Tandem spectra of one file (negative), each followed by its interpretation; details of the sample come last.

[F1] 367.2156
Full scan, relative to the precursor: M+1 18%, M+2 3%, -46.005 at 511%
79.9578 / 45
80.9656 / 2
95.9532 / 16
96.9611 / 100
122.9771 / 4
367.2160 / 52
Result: The ion is C17H35O6S-. Retention 52 s. Energy setting: 53.
Peak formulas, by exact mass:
m/z 367.2160 C17H35O6S- precursor
m/z 96.9611 HO4S-

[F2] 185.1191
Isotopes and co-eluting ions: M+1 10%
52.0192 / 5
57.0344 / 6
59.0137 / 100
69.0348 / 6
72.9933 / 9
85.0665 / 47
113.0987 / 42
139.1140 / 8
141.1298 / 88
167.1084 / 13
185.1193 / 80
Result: The ion is C10H17O3-. Retention 59 s. Energy setting: 53.
Peak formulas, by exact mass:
m/z 185.1193 C10H17O3- precursor
m/z 167.1084 C10H15O2- (H2O lost)
m/z 141.1298 C9H17O- (CO2 lost)
m/z 139.1140 C9H15O- (CH2O2 lost)
m/z 85.0665 C5H9O- (C5H8O2 lost)
m/z 72.9933 C2HO3- (C8H16 lost)
m/z 69.0348 C4H5O- (C6H12O2 lost)
m/z 59.0137 C2H3O2- (C8H14O lost)
m/z 57.0344 C3H5O- (C7H12O2 lost)

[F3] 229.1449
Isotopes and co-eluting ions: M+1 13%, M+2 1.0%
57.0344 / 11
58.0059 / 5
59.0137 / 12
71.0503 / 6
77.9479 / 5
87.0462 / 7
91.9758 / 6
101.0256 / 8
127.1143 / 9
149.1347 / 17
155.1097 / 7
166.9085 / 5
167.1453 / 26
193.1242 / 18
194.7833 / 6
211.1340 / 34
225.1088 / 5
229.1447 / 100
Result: The ion is C12H21O4-. Retention 62 s. Energy setting: 53.
Peak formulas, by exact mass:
m/z 229.1447 C12H21O4- precursor
m/z 211.1340 C12H19O3- (H2O lost)
m/z 193.1242 C12H17O2- (2 H2O lost)
m/z 167.1453 C11H19O- (CH2O3 lost)
m/z 149.1347 C11H17- (CH4O4 lost)
m/z 101.0256 C4H5O3- (C8H16O lost)
m/z 87.0462 C4H7O2- (C8H14O2 lost)
m/z 71.0503 C4H7O- (C8H14O3 lost)
m/z 59.0137 C2H3O2- (C10H18O2 lost)
m/z 57.0344 C3H5O- (C9H16O3 lost)

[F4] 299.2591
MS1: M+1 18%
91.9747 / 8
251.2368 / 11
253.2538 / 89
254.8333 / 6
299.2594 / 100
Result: The ion is C18H35O3-. Retention 79 s. Energy setting: 53.
Peak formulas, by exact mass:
m/z 299.2594 C18H35O3- precursor
m/z 253.2538 C17H33O- (CH2O2 lost)

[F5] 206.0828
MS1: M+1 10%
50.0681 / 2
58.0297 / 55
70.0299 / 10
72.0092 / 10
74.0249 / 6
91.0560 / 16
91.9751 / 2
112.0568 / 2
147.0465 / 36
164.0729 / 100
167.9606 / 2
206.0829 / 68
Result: The ion is C11H12NO3-. Class: Carboxylic acids and derivatives. Retention 86 s. Energy setting: 53.
Peak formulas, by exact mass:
m/z 206.0829 C11H12NO3- precursor
m/z 164.0729 C9H10NO2- (C2H2O lost)
m/z 147.0465 C9H7O2- (C2H5NO lost)
m/z 91.0560 C7H7- (C4H5NO3 lost)
m/z 74.0249 C2H4NO2- (C9H8O lost)
m/z 72.0092 C2H2NO2- (C9H10O lost)
m/z 70.0299 C3H4NO- (C8H8O2 lost)
m/z 58.0297 C2H4NO- (C9H8O2 lost)

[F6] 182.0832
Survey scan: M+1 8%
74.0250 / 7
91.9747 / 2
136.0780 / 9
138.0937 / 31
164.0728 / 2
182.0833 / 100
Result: The ion is C9H12NO3-. Retention 86 s. Energy setting: 53.
Peak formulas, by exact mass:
m/z 182.0833 C9H12NO3- precursor
m/z 164.0728 C9H10NO2- (H2O lost)
m/z 138.0937 C8H12NO- (CO2 lost)
m/z 136.0780 C8H10NO- (CH2O2 lost)
m/z 74.0250 C2H4NO2- (C7H8O lost)

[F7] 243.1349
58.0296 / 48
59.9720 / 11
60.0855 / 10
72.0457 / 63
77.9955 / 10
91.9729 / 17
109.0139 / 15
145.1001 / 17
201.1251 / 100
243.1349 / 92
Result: Likely formula C11H20N2O4 ([M-H]-, ion C11H19N2O4-). Class: Carboxylic acids and derivatives. Retention 112 s. Energy setting: 53.
Peak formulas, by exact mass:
m/z 243.1349 C11H19N2O4- precursor
m/z 201.1251 C9H17N2O3- (C2H2O lost)
m/z 72.0457 C3H6NO- (C8H13NO3 lost)
m/z 58.0296 C2H4NO- (C9H15NO3 lost)

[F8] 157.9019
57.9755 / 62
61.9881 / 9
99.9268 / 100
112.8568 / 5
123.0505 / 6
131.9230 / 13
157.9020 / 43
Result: Unassigned. Retention 128 s. Energy setting: 53.

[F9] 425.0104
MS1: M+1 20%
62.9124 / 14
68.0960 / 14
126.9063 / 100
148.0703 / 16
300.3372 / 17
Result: No annotation. Retention 197 s. Energy setting: 53.

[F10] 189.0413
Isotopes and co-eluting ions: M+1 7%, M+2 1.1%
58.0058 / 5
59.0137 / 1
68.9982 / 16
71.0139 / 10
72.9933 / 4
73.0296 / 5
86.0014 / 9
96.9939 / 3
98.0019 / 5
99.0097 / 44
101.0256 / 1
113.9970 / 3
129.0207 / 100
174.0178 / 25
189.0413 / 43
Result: The ion is C7H9O6-. Retention 225 s. Energy setting: 53.
Peak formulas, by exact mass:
m/z 189.0413 C7H9O6- precursor
m/z 174.0178 C6H6O6-•
m/z 129.0207 C5H5O4- (C2H4O2 lost)
m/z 99.0097 C4H3O3- (C3H6O3 lost)
m/z 73.0296 C3H5O2- (C4H4O4 lost)
m/z 71.0139 C3H3O2- (C4H6O4 lost)
m/z 68.9982 C3HO2- (C4H8O4 lost)

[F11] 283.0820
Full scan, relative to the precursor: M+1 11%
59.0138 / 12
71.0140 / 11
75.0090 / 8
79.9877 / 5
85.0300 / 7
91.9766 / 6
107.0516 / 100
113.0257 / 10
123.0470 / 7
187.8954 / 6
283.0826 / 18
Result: Likely formula C13H16O7 ([M-H]-, ion C13H15O7-). Retention 249 s. Energy setting: 53.
Peak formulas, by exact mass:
m/z 283.0826 C13H15O7- precursor
m/z 113.0257 C5H5O3- (C8H10O4 lost)
m/z 107.0516 C7H7O- (C6H8O6 lost)
m/z 85.0300 C4H5O2- (C9H10O5 lost)
m/z 75.0090 C2H3O3-
m/z 71.0140 C3H3O2-
m/z 59.0138 C2H3O2-

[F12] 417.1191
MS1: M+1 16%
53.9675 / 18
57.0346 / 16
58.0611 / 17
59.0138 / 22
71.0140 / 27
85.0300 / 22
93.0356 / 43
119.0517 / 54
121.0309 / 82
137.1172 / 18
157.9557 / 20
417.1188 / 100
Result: Likely formula C21H22O9 ([M-H]-, ion C21H21O9-). Retention 384 s. Energy setting: 53.
Peak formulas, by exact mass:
m/z 417.1188 C21H21O9- precursor
m/z 121.0309 C7H5O2-
m/z 93.0356 C6H5O-
m/z 85.0300 C4H5O2-
m/z 71.0140 C3H3O2-
m/z 59.0138 C2H3O2-
m/z 57.0346 C3H5O-

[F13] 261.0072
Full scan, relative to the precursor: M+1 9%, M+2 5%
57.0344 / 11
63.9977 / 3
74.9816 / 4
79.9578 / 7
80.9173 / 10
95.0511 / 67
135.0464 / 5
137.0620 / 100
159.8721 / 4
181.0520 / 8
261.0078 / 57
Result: Likely formula C9H10O7S ([M-H]-, ion C9H9O7S-). Retention 463 s. Energy setting: 53.
Structure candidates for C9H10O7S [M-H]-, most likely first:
3-(3-hydroxy-5-sulfooxyphenyl)propanoic acid, O=C(O)CCc1cc(O)cc(OS(=O)(=O)O)c1 17%
none of these 83%
Peak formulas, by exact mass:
m/z 261.0078 C9H9O7S- precursor
m/z 181.0520 C9H9O4- (SO3 lost)
m/z 137.0620 C8H9O2- (CO5S lost)
m/z 135.0464 C8H7O2- (CH2O5S lost)
m/z 95.0511 C6H7O- (C3H2O6S lost)
m/z 57.0344 C3H5O-

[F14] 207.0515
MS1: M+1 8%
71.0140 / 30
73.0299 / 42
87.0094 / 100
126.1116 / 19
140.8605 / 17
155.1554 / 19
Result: The ion is C7H11O7-. Retention 467 s. Energy setting: 53.
Peak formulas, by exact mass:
m/z 87.0094 C3H3O3- (C4H8O4 lost)
m/z 73.0299 C3H5O2- (C4H6O5 lost)
m/z 71.0140 C3H3O2- (C4H8O5 lost)

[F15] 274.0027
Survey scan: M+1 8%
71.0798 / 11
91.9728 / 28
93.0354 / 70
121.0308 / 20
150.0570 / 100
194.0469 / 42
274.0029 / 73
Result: Likely formula C9H9NO7S ([M-H]-, ion C9H8NO7S-). Retention 486 s. Energy setting: 53.
Structure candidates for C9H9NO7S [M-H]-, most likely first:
4-Hydroxyhippuric acid sulfate, O=C(O)CNC(=O)c1cccc(OS(=O)(=O)O)c1 26%
none of these 74%
Peak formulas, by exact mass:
m/z 274.0029 C9H8NO7S- precursor
m/z 194.0469 C9H8NO4- (SO3 lost)
m/z 150.0570 C8H8NO2- (CO5S lost)
m/z 121.0308 C7H5O2- (C2H3NO5S lost)
m/z 93.0354 C6H5O- (C3H3NO6S lost)

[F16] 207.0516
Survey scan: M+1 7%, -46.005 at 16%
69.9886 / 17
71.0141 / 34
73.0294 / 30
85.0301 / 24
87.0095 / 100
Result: The ion is C7H11O7-. Retention 489 s. Energy setting: 53.
Peak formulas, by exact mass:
m/z 87.0095 C3H3O3- (C4H8O4 lost)
m/z 85.0301 C4H5O2- (C3H6O5 lost)
m/z 73.0294 C3H5O2- (C4H6O5 lost)
m/z 71.0141 C3H3O2- (C4H8O5 lost)

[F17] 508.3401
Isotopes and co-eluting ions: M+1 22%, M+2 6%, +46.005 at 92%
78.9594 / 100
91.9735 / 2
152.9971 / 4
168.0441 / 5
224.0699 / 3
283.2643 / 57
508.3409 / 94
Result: Best ion formula, uncertain: C25H51NO7P-. Class: Glycerophospholipids. Retention 549 s. Energy setting: 53.
Peak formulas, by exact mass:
m/z 508.3409 C25H51NO7P- precursor
m/z 283.2643 C18H35O2-
m/z 168.0441 C4H11NO4P-
m/z 78.9594 O3P-

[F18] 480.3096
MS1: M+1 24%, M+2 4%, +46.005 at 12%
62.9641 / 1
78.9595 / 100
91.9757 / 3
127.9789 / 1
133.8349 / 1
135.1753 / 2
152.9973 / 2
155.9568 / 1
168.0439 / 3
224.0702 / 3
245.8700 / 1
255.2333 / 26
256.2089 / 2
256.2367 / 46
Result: The ion is C23H47NO7P-. Another ion of the same compound would help confirm this. Retention 553 s. Energy setting: 53.
Peak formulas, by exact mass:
m/z 255.2333 C16H31O2-
m/z 78.9595 O3P-

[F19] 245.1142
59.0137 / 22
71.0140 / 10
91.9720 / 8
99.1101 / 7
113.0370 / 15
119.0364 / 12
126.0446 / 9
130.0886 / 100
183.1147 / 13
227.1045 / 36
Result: Likely formula C10H18N2O5 ([M-H]-, ion C10H17N2O5-). Retention 589 s. Energy setting: 53.
Structure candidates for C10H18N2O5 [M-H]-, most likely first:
aspartylleucine, CC(C)CC(NC(=O)C(N)CC(=O)O)C(=O)O 16%
Asp-Ile, CCC(C)C(NC(=O)C(N)CC(=O)O)C(=O)O 14%
none of these 70%
Peak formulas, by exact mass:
m/z 227.1045 C10H15N2O4- (H2O lost)
m/z 183.1147 C9H15N2O2- (CH2O3 lost)
m/z 130.0886 C6H12NO2- (C4H5NO3 lost)
m/z 119.0364 C4H7O4- (C6H10N2O lost)
m/z 113.0370 C4H5N2O2- (C6H12O3 lost)
m/z 71.0140 C3H3O2- (C7H14N2O3 lost)
m/z 59.0137 C2H3O2- (C8H14N2O3 lost)

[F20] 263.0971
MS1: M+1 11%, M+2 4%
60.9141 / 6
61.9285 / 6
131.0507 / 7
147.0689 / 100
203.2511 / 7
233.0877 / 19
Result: Likely formula C12H16N4OS ([M-H]-, ion C12H15N4OS-). Retention 647 s. Energy setting: 53.
Peak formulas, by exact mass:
m/z 233.0877 C11H13N4S- (CH2O lost)
m/z 147.0689 C7H7N4- (C5H8OS lost)
m/z 131.0507 C9H7O- (C3H8N4S lost)

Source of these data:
Species: Rattus norvegicus
Mass spectrometer: Thermo Q Exactive Orbitrap
Treatment: vehicle (saline)
Time: 3 weeks treatment
Health: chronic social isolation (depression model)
Material: serum
This injection: chromatography: HILIC; SeQuant ZIC-HILIC (150 x 2.1mm,5um); group: Chronic social isolation
Title: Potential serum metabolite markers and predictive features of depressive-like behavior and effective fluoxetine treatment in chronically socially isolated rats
